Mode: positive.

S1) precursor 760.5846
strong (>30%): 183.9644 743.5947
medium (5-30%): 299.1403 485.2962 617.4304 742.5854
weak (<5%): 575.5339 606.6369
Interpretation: Main product ions: 299.1403 C15H24O4P+, 183.9644 C2H3NO7P+. Composition C42H83NO8P+; not identified further. Eluted at 1793 s.

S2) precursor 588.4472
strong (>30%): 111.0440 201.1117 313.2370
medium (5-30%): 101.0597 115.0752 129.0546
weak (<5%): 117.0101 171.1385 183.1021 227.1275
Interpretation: Fragments: 313.2370 C18H33O4+, 201.1117 C10H17O4+, 129.0546 C6H9O3+, 115.0752 C6H11O2+, 111.0440 C6H7O2+, 101.0597 C5H9O2+. Likely formula C32H58O8 ([M+NH4]+, ion C32H62NO8+). Eluted at 1829 s.

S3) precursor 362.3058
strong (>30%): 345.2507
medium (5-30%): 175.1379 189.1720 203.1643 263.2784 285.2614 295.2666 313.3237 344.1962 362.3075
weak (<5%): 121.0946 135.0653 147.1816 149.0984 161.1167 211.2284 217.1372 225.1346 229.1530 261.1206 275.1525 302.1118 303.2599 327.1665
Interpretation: Unknown. Eluted at 1864 s.

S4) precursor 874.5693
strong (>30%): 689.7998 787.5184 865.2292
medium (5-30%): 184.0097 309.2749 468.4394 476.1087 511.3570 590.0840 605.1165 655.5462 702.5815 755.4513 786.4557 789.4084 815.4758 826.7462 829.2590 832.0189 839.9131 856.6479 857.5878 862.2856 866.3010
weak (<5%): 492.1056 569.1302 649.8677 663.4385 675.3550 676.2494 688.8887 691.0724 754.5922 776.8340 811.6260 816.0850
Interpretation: Unassigned. Eluted at 1869 s.

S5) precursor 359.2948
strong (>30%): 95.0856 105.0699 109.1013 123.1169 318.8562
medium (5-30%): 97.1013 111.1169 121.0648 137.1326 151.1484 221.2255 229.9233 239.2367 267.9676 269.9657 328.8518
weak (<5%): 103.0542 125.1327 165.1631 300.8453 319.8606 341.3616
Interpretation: Main product ions: 123.1169 C9H15+, 109.1013 C8H13+, 95.0856 C7H11+. Composition C24H39O2+; not identified further. Eluted at 1908 s.
Possible structures (probability): 1-Phenyloctadecane-1,3-dione, CCCCCCCCCCCCCCCC(=O)CC(=O)c1ccccc1 as [M+H]+: 13% | [(2R)-2-hydroxy-2-phenylethyl] hexadecanoate, CCCCCCCCCCCCCCCC(=O)OCC(O)c1ccccc1 as [M+H-H2O]+: 4% | (4-ethenylphenyl) hexadecanoate, C=Cc1ccc(OC(=O)CCCCCCCCCCCCCCC)cc1 as [M+H]+: 3% | [(Z)-2-phenylethenyl] hexadecanoate, CCCCCCCCCCCCCCCC(=O)OC=Cc1ccccc1 as [M+H]+ (in silico): 3% | something else: 77%

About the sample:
Species: Homo sapiens
Acquired on: LTQ Orbitrap Velos
Preparation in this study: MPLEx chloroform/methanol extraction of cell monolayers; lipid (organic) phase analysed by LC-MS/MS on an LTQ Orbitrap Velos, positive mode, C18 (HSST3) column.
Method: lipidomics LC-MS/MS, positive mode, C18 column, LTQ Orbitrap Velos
Time: 48 h
Material: cultured lung cells, lipid extract
Extract: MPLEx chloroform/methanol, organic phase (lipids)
Treatment: mock infection
Strain: Calu-3
Study: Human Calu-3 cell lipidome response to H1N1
Keywords: omics, lipidomics, H7N9
